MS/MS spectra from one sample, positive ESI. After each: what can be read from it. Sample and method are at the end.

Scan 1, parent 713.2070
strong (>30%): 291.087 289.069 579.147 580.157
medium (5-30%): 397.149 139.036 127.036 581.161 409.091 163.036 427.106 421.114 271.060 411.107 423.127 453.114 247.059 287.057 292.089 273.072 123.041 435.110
C35H37O16+; most likely C35H36O16 as [M+H]+. No structure assigned. RT = 2.3 min.
Fragment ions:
- 247.059 C13H11O5+
- 271.060 C15H11O5+
- 273.072 C15H13O5+
- 287.057 C8H15O11+
- 289.069 C15H13O6+
- 291.087 C15H15O6+
- 397.149 C19H25O9+
- 409.091 C22H17O8+
- 411.107 C22H19O8+
- 423.127 C20H23O10+
- 427.106 C15H23O14+
- 435.110 C17H23O13+
- 453.114 C24H21O9+
- 579.147 C30H27O12+ (loss of C5H10O4)
- 581.161 C30H29O12+ (loss of C5H8O4)

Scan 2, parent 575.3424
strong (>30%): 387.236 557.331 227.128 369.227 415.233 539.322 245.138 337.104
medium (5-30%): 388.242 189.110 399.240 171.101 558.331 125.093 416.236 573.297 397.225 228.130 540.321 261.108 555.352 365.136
C29H51O11+; most likely C29H50O11 as [M+H]+. No structure assigned. RT = 3.9 min.
Fragment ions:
- 171.101 C9H15O3+
- 189.110 C9H17O4+
- 227.128 C12H19O4+
- 245.138 C12H21O5+
- 369.227 C20H33O6+
- 387.236 C20H35O7+ (loss of C9H16O4)
- 399.240 C21H35O7+ (loss of C8H16O4)
- 415.233 C21H35O8+ (loss of C8H16O3)
- 539.322 C29H47O9+ (loss of 2 H2O)
- 557.331 C29H49O10+ (loss of H2O)

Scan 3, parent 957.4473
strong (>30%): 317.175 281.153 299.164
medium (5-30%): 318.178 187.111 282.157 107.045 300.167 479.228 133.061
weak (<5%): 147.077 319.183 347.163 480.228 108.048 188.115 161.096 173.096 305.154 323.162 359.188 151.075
Composition C50H69O18+; not identified further. RT = 2.8 min.
Structure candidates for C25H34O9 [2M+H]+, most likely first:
- 0.30 OCC1OC(OC(CCc2ccc(O)cc2)CC(O)CCc2ccc(O)cc2)C(O)C(O)C1O
- 0.70 not listed
Fragment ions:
- 187.111 C13H15O+
- 281.153 C19H21O2+
- 299.164 C19H23O3+
- 317.175 C19H25O4+

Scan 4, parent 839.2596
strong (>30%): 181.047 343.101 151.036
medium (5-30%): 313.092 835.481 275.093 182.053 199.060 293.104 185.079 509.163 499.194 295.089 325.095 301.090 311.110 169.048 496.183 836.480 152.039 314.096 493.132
C38H47O21+; most likely C38H46O21 as [M+H]+. No structure assigned. RT = 2.8 min.
Fragment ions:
- 169.048 C8H9O4+
- 181.047 C9H9O4+
- 185.079 C9H13O4+
- 199.060 C9H11O5+
- 275.093 C8H19O10+
- 301.090 C13H17O8+
- 311.110 C15H19O7+
- 313.092 C14H17O8+
- 343.101 C15H19O9+
- 493.132 C23H25O12+
- 499.194 C27H31O9+
- 509.163 C24H29O12+

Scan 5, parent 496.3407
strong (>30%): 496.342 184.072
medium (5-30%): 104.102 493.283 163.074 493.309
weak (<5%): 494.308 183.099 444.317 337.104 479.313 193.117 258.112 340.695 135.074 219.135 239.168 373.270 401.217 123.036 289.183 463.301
Composition C24H51NO7P+; not identified further. Likely class: Glycerophospholipids. RT = 4.4 min.
Fragment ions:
- 163.074 C10H11O2+
- 183.099 C10H15O3+
- 184.072 C5H15NO4P+
- 479.313 C24H48O7P+ (loss of NH3)
- 496.342 C24H51NO7P+ precursor

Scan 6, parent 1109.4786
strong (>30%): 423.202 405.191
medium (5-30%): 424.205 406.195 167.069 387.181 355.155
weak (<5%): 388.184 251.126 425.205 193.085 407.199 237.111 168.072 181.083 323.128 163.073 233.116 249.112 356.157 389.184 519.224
Composition C54H77O24+; not identified further. RT = 2.7 min.
Structure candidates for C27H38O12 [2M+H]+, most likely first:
- 0.30 Ssioriside, COc1cc(CC(CO)C(COC2OCC(O)C(O)C2O)Cc2cc(OC)c(O)c(OC)c2)cc(OC)c1O
- 0.70 not listed
Fragment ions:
- 167.069 C9H11O3+
- 251.126 C14H19O4+
- 423.202 C22H31O8+

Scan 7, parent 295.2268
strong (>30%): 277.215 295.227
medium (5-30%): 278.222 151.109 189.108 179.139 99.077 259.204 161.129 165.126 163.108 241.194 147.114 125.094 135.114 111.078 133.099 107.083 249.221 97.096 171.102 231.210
Composition C18H31O3+; not identified further. RT = 3.4 min.
Fragment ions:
- 133.099 C10H13+ (loss of C8H18O3)
- 151.109 C10H15O+ (loss of C8H16O2)
- 165.126 C11H17O+ (loss of C7H14O2)
- 171.102 C9H15O3+ (loss of C9H16)
- 231.210 C17H27+ (loss of CH2O2 + H2O)
- 241.194 C18H25+ (loss of 3 H2O)
- 249.221 C17H29O+ (loss of CH2O2)
- 259.204 C18H27O+ (loss of 2 H2O)
- 277.215 C18H29O2+ (loss of H2O)
- 295.227 C18H31O3+ precursor

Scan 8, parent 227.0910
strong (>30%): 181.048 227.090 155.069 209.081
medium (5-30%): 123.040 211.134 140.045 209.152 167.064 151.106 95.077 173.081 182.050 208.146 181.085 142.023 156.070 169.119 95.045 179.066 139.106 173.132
C11H15O5+; most likely C11H14O5 as [M+H]+. No structure assigned. Likely class: Organooxygen compounds. RT = 2.4 min.
Structure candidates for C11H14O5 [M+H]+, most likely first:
- 0.33 COc1cc(C(=O)CCO)cc(OC)c1O
- 0.15 3-hydroxy-1-(2-hydroxy-4,5-dimethoxyphenyl)propan-1-one, COc1cc(O)c(C(=O)CCO)cc1OC
- 0.06 3-hydroxy-1-(3-hydroxy-4,5-dimethoxyphenyl)propan-1-one, COc1cc(C(=O)CCO)cc(O)c1OC
- 0.03 3-hydroxy-1-(2-hydroxy-4,6-dimethoxyphenyl)propan-1-one, COc1cc(O)c(C(=O)CCO)c(OC)c1
- 0.43 not listed
Fragment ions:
- 155.069 C8H11O3+ (loss of C3H4O2)
- 173.081 C8H13O4+ (loss of C3H2O)
- 181.048 C9H9O4+ (loss of C2H6O)
- 181.085 C10H13O3+ (loss of CH2O2)
- 209.081 C11H13O4+ (loss of H2O)
- 227.090 C11H15O5+ precursor

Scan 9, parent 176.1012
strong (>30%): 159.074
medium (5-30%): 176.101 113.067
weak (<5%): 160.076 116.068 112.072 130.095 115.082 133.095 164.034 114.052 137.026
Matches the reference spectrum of Citrulline. Formula C6H13N3O3, ion [M+H]+, structure N=C(O)NCCCC(N)C(=O)O. RT = 0.3 min.
Fragment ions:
- 130.095 C5H12N3O+ (loss of CH2O2)
- 133.095 C5H13N2O2+ (loss of HNCO)
- 159.074 C6H11N2O3+ (loss of NH3)
- 176.101 C6H14N3O3+ precursor

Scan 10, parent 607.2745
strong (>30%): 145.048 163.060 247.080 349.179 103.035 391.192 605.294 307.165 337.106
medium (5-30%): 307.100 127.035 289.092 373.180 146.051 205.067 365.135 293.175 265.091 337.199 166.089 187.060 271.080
C31H43O12+; most likely C31H42O12 as [M+H]+. No structure assigned. RT = 3.2 min.
Fragment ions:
- 145.048 C6H9O4+
- 163.060 C6H11O5+
- 187.060 C8H11O5+
- 247.080 C10H15O7+
- 265.091 C10H17O8+
- 271.080 C12H15O7+
- 289.092 C12H17O8+
- 293.175 C17H25O4+
- 307.100 C12H19O9+
- 307.165 C21H23O2+
- 337.199 C19H29O5+
- 349.179 C23H25O3+
- 373.180 C18H29O8+
- 391.192 C18H31O9+

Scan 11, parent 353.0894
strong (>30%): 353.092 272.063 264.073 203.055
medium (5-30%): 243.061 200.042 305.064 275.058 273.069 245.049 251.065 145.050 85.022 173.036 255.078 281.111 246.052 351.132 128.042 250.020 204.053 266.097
Level 4: C20H11F3N2O | [M+H]+. RT = 0.2 min.
Fragment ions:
- 246.052 C14H7F3N+ (loss of C6H5NO)
- 255.078 C19H11O+ (loss of CHF3N2)
- 266.097 C20H12N+ (loss of F3NO)
- 275.058 C17H8FN2O+ (loss of C3H4F2)
- 353.092 C20H12F3N2O+ precursor

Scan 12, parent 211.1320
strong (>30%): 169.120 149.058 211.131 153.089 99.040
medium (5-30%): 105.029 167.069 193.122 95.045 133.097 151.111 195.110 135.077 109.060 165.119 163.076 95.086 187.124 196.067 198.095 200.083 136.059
C12H19O3+; most likely C12H18O3 as [M+H]+. No structure assigned. RT = 2.4 min.
Fragment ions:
- 95.086 C7H11+ (loss of C5H8O3)
- 149.058 C9H9O2+ (loss of C3H10O)
- 151.111 C10H15O+ (loss of C2H4O2)
- 153.089 C9H13O2+ (loss of C3H6O)
- 163.076 C10H11O2+ (loss of C2H8O)
- 167.069 C9H11O3+ (loss of C3H8)
- 169.120 C10H17O2+ (loss of C2H2O)
- 193.122 C12H17O2+ (loss of H2O)
- 211.131 C12H19O3+ precursor

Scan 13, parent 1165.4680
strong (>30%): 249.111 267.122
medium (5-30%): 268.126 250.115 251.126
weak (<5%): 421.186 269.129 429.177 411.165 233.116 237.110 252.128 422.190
Composition C56H77O26+; not identified further. Likely class: Lignan glycosides. RT = 2.5 min.
Structure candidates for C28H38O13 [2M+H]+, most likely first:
- 0.30 Lyoniresinol 9'-glucoside, COc1cc(C2c3c(cc(OC)c(O)c3OC)CC(CO)C2COC2OC(CO)C(O)C(O)C2O)cc(OC)c1O
- 0.12 Lyoniresinol 9-glucoside, COc1cc(C2c3c(cc(OC)c(O)c3OC)CC(COC3OC(CO)C(O)C(O)C3O)C2CO)cc(OC)c1O
- 0.03 COc1cc(C2c3c(cc(OC)c(OC)c3O)CC(COC3OC(CO)C(O)C(O)C3O)C2CO)cc(O)c1OC
- 0.55 not listed
Fragment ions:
- 249.111 C14H17O4+
- 251.126 C14H19O4+
- 267.122 C14H19O5+

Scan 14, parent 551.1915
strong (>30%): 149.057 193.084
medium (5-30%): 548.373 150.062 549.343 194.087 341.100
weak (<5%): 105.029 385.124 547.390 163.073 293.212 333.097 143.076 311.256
C30H31O10+; most likely C30H30O10 as [M+H]+. No structure assigned. RT = 4.5 min.
Structure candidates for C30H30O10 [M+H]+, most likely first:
- 0.22 O=C(OCCOCCOC(=O)c1ccccc1C(=O)OCCOCCOC(=O)c1ccccc1)c1ccccc1 (in silico)
- 0.78 not listed
Fragment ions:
- 149.057 C9H9O2+
- 193.084 C11H13O3+
- 341.100 C19H17O6+

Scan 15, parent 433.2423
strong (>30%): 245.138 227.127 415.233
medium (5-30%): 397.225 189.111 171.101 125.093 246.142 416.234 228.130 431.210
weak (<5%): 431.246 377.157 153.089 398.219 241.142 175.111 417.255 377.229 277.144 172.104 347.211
Best ion formula, uncertain: C21H37O9+. RT = 3.5 min.
Fragment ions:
- 171.101 C9H15O3+
- 189.111 C9H17O4+
- 227.127 C12H19O4+
- 245.138 C12H21O5+ (loss of C9H16O4)
- 415.233 C21H35O8+ (loss of H2O)

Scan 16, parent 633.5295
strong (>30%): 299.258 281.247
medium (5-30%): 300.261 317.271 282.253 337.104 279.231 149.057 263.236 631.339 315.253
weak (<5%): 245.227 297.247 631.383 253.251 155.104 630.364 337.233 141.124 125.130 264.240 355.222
Composition C36H73O8+; not identified further. RT = 4.3 min.
Fragment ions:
- 245.227 C18H29+
- 263.236 C18H31O+
- 279.231 C18H31O2+
- 281.247 C18H33O2+
- 299.258 C18H35O3+
- 315.253 C18H35O4+

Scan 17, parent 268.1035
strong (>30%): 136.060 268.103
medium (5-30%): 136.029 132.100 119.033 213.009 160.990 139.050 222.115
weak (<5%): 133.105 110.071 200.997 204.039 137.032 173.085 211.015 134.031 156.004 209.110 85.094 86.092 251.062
C10H14N5O4+; most likely C10H13N5O4 as [M+H]+. No structure assigned. Likely class: Purine nucleosides. RT = 0.4 min.
Structure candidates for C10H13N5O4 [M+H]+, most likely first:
- 0.16 Adenosine, Nc1ncnc2c1ncn2C1OC(CO)C(O)C1O
- 0.03 2-(hydroxymethyl)-5-(2-imino-1H-purin-9-yl)oxolane-3,4-diol, N=c1nc2c(c[nH]1)ncn2C1OC(CO)C(O)C1O
- 0.81 not listed
Fragment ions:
- 110.071 C5H8N3+ (loss of C5H6N2O4)
- 139.050 C6H7N2O2+ (loss of C4H7N3O2)
- 204.039 C9H6N3O3+ (loss of CH8N2O)
- 268.103 C10H14N5O4+ precursor

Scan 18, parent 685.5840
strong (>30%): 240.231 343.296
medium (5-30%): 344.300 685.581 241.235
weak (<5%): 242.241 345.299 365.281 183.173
Composition C38H77N4O6+; not identified further. RT = 3.7 min.
Fragment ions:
- 240.231 C15H30NO+
- 685.581 C38H77N4O6+ precursor

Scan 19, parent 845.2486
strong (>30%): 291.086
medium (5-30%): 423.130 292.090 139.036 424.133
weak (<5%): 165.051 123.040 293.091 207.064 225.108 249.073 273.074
Composition C40H45O20+; not identified further. Likely class: Flavonoids. RT = 2.1 min.
Structure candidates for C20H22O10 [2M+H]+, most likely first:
- 0.30 Oc1ccc(C2Oc3cc(OC4OCC(O)C(O)C4O)cc(O)c3CC2O)cc1O
- 0.08 OCC1OC(Oc2cc(O)c3c(c2)OC(c2ccc(O)c(O)c2)C(O)C3)C(O)C1O
- 0.62 not listed
Fragment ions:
- 291.086 C15H15O6+

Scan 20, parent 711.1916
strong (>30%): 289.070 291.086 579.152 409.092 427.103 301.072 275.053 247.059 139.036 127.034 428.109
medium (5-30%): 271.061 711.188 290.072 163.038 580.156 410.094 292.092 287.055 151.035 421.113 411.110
C35H35O16+; most likely C35H34O16 as [M+H]+. No structure assigned. RT = 2.1 min.
Structure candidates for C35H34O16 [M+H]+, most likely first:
- 0.09 Oc1cc(O)c2c(c1)OC(c1ccc(O)c(O)c1)C(OC1OCC(O)C(O)C1O)C2c1c(O)cc(O)c2c1OC(c1ccc(O)c(O)c1)C(O)C2 (in silico)
- 0.07 Oc1cc(O)c2c(c1)OC(c1ccc(O)c(O)c1)C(O)C2c1c(OC2OCC(O)C(O)C2O)cc(O)c2c1OC(c1ccc(O)c(O)c1)C(O)C2
- 0.84 not listed
Fragment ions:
- 163.038 C9H7O3+
- 247.059 C13H11O5+
- 271.061 C15H11O5+
- 275.053 C14H11O6+
- 287.055 C15H11O6+
- 289.070 C15H13O6+
- 291.086 C15H15O6+
- 411.110 C15H23O13+
- 579.152 C30H27O12+ (loss of C5H8O4)
- 711.188 C35H35O16+ precursor

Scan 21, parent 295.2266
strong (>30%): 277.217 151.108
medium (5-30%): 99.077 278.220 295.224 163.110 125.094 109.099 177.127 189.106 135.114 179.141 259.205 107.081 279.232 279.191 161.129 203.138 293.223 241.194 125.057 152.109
Composition C18H31O3+; not identified further. RT = 3.9 min.
Fragment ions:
- 125.094 C8H13O+ (loss of C10H18O2)
- 163.110 C11H15O+ (loss of C7H16O2)
- 177.127 C12H17O+ (loss of C6H14O2)
- 179.141 C12H19O+ (loss of C6H12O2)
- 241.194 C18H25+ (loss of 3 H2O)
- 259.205 C18H27O+ (loss of 2 H2O)
- 277.217 C18H29O2+ (loss of H2O)
- 295.224 C18H31O3+ precursor

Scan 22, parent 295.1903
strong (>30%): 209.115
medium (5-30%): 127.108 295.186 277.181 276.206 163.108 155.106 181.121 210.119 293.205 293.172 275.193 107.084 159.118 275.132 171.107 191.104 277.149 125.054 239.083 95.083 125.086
Composition C17H27O4+; not identified further. RT = 3.3 min.
Fragment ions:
- 107.084 C8H11+ (loss of C9H16O4)
- 155.106 C9H15O2+ (loss of C8H12O2)
- 181.121 C11H17O2+ (loss of C6H10O2)
- 191.104 C12H15O2+ (loss of C5H12O2)
- 209.115 C12H17O3+ (loss of C5H10O)
- 277.181 C17H25O3+ (loss of H2O)
- 295.186 C17H27O4+ precursor

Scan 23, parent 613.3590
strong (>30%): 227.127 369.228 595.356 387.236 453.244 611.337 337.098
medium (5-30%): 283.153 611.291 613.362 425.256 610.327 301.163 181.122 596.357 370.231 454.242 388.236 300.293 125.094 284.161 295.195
No annotation. RT = 4.2 min

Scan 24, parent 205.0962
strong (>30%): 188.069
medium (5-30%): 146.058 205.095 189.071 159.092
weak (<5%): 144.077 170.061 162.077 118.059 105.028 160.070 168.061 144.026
Composition C11H13N2O2+; not identified further. RT = 1.3 min.
Fragment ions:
- 146.058 C9H8NO+ (loss of C2H5NO)
- 159.092 C10H11N2+ (loss of CH2O2)
- 188.069 C11H10NO2+ (loss of NH3)
- 205.095 C11H13N2O2+ precursor

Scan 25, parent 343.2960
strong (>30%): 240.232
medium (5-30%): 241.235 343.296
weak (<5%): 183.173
Composition C19H39N2O3+; not identified further. Likely class: Carboxylic acids and derivatives. RT = 3.7 min.
Fragment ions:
- 240.232 C15H30NO+ (loss of C4H9NO2)
- 343.296 C19H39N2O3+ precursor

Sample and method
Species: Homo sapiens
Instrument: maXis
This injection: clinical group: healthy; material: skin
Dataset: DrugMetabolism
MassIVE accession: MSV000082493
